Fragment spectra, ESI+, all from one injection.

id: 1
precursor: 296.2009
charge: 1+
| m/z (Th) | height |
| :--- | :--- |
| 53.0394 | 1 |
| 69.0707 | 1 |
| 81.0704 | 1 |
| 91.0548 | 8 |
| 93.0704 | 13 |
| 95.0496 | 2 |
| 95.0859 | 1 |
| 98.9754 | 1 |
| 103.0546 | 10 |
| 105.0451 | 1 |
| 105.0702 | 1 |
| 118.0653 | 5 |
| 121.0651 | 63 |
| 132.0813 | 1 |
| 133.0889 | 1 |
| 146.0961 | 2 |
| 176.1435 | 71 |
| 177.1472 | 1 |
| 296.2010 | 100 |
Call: Main product ions: 176.1435 C12H18N+, 121.0651 C8H9O+, 103.0546 C8H7+, 93.0704 C7H9+. Ion formula C20H26NO+; adduct and structure open. Collision energy 27.5.

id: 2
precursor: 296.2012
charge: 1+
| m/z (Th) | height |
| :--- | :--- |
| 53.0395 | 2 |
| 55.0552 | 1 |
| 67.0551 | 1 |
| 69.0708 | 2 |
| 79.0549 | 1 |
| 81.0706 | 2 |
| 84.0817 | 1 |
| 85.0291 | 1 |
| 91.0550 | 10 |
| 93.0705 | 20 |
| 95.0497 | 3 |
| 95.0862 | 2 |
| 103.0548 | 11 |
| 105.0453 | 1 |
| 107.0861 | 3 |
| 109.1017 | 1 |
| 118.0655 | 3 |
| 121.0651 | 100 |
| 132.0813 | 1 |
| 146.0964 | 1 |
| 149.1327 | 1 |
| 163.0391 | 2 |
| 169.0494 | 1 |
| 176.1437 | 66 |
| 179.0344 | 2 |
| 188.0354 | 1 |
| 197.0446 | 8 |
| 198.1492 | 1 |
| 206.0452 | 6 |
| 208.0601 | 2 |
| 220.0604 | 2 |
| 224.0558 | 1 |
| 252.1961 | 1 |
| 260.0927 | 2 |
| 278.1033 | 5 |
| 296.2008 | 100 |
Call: Fragment formulas: 176.1437 C12H18N+, 121.0651 C8H9O+, 103.0548 C8H7+, 93.0705 C7H9+. Ion formula C20H26NO+; adduct and structure open. Collision energy 27.5.

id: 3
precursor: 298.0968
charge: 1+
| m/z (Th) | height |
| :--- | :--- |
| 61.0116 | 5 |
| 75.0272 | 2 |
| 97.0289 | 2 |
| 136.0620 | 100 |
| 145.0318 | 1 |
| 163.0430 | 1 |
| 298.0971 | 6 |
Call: Peaks explained: 136.0620 C5H6N5+, 61.0116 C2H5S+. Neutral formula C11H15N5O3S ([M+H]+); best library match 5'-methylthioadenosine, SMILES CSCC1OC(n2cnc3c(N)ncnc32)C(O)C1O. A positional isomer or stereoisomer could give the same spectrum. Class: 5-deoxyribonucleosides. Collision energy 27.5.

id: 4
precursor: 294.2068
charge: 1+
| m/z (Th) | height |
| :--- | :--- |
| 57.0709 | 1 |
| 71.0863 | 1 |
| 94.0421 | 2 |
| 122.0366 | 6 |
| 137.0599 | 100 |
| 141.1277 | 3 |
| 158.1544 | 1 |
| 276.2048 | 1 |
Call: Ion formula C17H28NO3+; adduct and structure open. Class: Phenols. Collision energy 27.5.

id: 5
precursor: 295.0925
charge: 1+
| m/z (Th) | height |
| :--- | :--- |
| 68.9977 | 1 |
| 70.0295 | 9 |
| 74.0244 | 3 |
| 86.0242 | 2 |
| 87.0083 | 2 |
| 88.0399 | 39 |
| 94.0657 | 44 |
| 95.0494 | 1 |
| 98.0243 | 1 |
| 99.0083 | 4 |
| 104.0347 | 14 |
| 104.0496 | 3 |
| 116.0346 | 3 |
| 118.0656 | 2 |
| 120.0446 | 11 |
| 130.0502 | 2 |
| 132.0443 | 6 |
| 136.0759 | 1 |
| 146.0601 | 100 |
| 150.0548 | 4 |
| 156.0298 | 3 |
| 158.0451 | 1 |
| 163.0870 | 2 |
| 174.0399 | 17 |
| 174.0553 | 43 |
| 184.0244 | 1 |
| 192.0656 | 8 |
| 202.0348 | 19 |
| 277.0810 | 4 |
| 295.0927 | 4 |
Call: Assigned ions: 146.0601 C9H8NO+, 94.0657 C6H8N+. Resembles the [M+H]+ spectrum of a known compound (CC(=O)NC(CC(=O)c1ccccc1N)C(=O)O, m/z 251.1026); the precursor differs by +CO2. Ion C13H15N2O6+, neutral C13H14N2O6. Probably a carboxyl group added; the site is not known. Collision energy 27.5.

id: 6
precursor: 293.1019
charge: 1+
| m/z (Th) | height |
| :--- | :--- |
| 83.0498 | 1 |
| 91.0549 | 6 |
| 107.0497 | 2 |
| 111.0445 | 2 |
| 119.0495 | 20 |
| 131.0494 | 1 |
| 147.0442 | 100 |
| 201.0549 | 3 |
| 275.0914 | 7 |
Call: Fragments: 275.0914 C15H15O5+, 147.0442 C9H7O2+, 119.0495 C8H7O+, 91.0549 C7H7+. Ion formula C15H17O6+; adduct and structure open. Class: Cinnamic acids and derivatives. Collision energy 27.5.

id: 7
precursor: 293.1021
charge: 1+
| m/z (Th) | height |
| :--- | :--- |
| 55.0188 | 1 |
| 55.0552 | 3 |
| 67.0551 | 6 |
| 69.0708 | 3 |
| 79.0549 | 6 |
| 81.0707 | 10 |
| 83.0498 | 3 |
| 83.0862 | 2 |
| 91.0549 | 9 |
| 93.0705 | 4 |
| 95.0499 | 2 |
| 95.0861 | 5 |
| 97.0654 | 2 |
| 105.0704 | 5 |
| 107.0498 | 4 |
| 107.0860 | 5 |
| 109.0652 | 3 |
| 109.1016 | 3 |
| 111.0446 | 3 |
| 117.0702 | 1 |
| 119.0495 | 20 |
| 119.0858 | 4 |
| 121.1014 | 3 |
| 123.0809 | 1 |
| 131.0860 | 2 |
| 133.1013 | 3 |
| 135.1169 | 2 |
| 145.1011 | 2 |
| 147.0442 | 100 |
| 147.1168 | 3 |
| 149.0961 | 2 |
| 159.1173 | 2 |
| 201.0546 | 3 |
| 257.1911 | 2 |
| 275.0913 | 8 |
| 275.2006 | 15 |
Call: Ion formula C15H17O6+; adduct and structure open. Class: Cinnamic acids and derivatives. Collision energy 27.5.

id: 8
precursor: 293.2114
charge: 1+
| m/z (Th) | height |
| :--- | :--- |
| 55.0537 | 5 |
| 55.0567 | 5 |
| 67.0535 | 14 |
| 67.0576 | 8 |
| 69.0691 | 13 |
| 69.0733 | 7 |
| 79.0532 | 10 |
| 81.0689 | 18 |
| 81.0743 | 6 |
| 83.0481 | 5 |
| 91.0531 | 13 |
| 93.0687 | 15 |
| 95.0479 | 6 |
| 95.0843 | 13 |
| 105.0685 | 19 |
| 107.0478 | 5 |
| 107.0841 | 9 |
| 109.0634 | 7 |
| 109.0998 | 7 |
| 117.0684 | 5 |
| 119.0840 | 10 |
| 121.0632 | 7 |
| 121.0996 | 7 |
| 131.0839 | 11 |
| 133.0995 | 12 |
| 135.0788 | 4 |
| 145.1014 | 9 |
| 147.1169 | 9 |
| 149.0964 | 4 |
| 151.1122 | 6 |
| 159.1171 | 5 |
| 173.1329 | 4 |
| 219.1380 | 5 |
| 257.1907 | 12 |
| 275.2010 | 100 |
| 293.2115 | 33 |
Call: Losses: H2O (water) to 275.2010. C18H32O5, seen as [M+H-2H2O]+: FA 18:2;O3. Class: fatty acid. Collision energy 27.5.

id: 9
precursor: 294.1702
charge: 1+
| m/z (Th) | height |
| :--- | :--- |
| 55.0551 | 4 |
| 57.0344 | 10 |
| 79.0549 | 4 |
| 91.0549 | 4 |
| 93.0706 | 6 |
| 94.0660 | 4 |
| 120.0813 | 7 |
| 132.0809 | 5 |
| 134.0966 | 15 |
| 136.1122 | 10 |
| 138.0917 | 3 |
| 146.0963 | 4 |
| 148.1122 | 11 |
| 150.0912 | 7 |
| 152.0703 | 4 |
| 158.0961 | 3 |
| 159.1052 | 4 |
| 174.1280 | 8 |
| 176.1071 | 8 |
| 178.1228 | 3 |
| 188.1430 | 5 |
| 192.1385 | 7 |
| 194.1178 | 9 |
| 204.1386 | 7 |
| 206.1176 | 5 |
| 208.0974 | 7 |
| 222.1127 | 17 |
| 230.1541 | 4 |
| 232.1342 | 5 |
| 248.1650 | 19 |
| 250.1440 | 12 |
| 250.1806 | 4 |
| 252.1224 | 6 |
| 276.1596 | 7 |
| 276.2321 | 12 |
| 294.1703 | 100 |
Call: Peaks explained: 248.1650 C15H22NO2+, 222.1127 C12H16NO3+, 134.0966 C9H12N+. Ion formula C16H24NO4+; adduct and structure open. Collision energy 27.5.

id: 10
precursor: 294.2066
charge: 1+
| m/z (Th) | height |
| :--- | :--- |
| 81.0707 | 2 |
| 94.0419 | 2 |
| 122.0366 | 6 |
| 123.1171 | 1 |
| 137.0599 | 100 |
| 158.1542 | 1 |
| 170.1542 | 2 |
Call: Ion formula C17H28NO3+; adduct and structure open. Class: Phenols. Collision energy 27.5.

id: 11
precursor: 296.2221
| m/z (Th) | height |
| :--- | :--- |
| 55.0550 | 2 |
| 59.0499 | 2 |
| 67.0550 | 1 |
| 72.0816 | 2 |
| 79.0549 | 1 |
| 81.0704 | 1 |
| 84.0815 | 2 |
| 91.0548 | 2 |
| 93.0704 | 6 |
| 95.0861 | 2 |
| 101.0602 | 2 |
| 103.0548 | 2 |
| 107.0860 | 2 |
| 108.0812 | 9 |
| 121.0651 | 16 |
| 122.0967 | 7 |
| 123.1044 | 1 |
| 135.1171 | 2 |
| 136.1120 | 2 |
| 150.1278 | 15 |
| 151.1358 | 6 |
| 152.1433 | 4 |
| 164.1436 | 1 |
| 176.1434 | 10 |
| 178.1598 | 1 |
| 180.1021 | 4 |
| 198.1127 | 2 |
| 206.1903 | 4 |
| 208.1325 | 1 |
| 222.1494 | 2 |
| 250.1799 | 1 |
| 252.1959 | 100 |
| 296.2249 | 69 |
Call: Not annotated. Collision energy 27.5.

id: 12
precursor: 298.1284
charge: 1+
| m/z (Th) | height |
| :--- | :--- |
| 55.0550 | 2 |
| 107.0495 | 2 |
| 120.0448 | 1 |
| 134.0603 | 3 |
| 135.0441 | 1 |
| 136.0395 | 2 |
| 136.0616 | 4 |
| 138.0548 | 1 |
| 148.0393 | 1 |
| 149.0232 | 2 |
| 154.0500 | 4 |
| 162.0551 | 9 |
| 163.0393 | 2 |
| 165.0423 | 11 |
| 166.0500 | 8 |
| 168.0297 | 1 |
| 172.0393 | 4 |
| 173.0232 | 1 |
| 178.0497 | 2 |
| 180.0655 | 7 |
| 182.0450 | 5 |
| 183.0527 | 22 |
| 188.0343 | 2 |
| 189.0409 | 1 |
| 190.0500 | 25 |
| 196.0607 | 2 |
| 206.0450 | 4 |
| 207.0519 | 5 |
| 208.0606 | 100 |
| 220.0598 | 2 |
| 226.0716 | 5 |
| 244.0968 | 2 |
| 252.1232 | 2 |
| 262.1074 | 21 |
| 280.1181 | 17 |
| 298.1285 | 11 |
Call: Main product ions: 280.1181 C14H18NO5+, 262.1074 C14H16NO4+, 208.0606 C10H10NO4+, 180.0655 C9H10NO3+, 166.0500 C8H8NO3+, 162.0551 C9H8NO2+. Ion formula C14H20NO6+; adduct and structure open. Collision energy 27.5.

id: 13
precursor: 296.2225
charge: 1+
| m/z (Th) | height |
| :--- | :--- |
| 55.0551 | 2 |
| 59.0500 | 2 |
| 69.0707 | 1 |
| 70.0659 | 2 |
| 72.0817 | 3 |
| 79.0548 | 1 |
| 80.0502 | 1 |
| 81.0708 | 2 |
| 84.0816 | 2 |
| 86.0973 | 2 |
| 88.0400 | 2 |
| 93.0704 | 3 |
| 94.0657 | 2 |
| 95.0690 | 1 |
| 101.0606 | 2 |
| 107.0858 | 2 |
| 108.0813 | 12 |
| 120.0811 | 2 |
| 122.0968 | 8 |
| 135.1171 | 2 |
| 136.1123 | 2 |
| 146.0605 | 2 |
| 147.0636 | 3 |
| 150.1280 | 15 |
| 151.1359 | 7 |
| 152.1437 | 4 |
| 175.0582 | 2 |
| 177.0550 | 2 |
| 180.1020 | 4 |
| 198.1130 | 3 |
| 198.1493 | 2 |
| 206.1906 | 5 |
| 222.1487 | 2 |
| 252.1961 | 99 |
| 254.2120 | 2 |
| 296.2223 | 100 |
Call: Main product ions: 252.1961 C15H26NO2+, 150.1280 C10H16N+. Ion formula C17H30NO3+; adduct and structure open. Collision energy 27.5.

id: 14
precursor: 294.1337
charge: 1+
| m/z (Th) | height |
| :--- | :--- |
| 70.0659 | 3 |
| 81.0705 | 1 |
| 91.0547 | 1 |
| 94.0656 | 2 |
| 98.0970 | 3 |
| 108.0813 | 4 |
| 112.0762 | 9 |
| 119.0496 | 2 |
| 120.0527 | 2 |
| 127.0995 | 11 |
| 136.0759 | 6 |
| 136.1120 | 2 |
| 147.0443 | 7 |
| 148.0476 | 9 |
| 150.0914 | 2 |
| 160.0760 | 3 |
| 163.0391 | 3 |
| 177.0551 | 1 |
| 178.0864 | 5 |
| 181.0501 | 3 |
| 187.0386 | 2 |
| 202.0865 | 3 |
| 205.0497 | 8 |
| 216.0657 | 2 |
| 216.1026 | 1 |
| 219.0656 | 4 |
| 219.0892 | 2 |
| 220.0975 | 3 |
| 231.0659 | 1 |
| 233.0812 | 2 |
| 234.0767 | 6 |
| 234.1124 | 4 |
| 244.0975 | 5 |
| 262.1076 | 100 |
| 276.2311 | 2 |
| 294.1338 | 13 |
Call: Fragments: 262.1076 C14H16NO4+, 234.0767 C12H12NO4+, 205.0497 C11H9O4+, 147.0443 C9H7O2+, 136.0759 C8H10NO+, 112.0762 C6H10NO+. Ion formula C15H20NO5+; adduct and structure open. Collision energy 27.5.

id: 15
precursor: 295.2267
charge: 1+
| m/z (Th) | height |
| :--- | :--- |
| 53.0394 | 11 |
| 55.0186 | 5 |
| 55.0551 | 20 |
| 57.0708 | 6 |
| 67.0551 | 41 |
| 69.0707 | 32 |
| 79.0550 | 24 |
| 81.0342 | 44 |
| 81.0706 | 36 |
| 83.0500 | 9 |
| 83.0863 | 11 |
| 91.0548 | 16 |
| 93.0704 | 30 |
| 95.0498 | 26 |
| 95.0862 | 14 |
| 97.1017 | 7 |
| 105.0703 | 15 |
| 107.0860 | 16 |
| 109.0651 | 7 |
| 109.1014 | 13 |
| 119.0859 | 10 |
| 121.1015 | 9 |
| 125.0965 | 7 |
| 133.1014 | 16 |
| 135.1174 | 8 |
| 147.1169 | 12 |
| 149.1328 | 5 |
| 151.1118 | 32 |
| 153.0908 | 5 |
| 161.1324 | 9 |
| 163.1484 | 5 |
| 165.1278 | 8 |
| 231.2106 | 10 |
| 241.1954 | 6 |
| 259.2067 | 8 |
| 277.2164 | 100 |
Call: Main product ions: 277.2164 C18H29O2+, 81.0342 C5H5O+. Ion formula C18H31O3+; adduct and structure open. Collision energy 27.5.

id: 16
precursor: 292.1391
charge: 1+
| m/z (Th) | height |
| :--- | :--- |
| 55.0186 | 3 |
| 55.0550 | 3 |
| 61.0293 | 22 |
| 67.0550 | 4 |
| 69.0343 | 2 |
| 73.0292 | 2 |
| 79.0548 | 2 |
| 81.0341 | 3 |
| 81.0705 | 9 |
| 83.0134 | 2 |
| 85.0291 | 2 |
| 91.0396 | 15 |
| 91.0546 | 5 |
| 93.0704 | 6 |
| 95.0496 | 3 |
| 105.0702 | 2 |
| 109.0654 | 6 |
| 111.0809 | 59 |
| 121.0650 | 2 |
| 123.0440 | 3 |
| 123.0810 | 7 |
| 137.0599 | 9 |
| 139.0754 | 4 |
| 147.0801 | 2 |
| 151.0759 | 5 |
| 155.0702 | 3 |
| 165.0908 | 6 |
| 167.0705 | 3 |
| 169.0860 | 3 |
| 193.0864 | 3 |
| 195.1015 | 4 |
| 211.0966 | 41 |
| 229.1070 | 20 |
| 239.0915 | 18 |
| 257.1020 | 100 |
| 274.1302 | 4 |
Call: Main product ions: 257.1020 C12H17O6+, 239.0915 C12H15O5+, 229.1070 C11H17O5+, 211.0966 C11H15O4+, 111.0809 C7H11O+, 61.0293 C2H5O2+. Ion C12H22NO7+, likely [M+NH4]+ of C12H18O7; structure open. Collision energy 27.5.

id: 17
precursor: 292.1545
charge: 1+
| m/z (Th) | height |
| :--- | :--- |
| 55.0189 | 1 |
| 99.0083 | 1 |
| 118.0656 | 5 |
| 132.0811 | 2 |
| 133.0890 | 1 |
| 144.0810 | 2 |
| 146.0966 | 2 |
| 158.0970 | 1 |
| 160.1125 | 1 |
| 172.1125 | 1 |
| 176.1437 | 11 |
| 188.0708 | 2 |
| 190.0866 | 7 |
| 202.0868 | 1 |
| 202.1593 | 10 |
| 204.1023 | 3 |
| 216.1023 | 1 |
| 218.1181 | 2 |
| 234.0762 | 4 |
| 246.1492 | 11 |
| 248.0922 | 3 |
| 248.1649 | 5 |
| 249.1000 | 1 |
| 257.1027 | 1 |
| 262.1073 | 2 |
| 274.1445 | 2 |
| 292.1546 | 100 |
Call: Ion C16H22NO4+, likely [M+H]+ of C16H21NO4; structure open. Collision energy 27.5.

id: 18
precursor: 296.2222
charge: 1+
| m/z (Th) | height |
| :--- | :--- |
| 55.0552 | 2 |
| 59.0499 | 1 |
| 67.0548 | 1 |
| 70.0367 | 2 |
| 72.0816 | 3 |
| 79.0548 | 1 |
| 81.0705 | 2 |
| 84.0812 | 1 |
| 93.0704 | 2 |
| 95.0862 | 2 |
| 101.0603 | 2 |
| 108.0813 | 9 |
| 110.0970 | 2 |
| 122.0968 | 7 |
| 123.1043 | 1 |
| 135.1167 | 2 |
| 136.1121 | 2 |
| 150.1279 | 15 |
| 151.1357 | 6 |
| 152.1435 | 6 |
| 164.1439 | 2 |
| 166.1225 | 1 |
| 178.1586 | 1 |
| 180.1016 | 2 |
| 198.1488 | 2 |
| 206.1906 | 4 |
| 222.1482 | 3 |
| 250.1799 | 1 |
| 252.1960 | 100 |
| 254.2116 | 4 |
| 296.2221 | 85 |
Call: Fragments: 252.1960 C15H26NO2+, 150.1279 C10H16N+, 108.0813 C7H10N+. Ion formula C17H30NO3+; adduct and structure open. Collision energy 27.5.

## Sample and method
Species named by the depositors: Pleuropterus multiflorus
Acquired on: Q Exactive
Dataset: Reference metabolome of Pleuropterus multiflorus, several tissues, redundant spectra removed
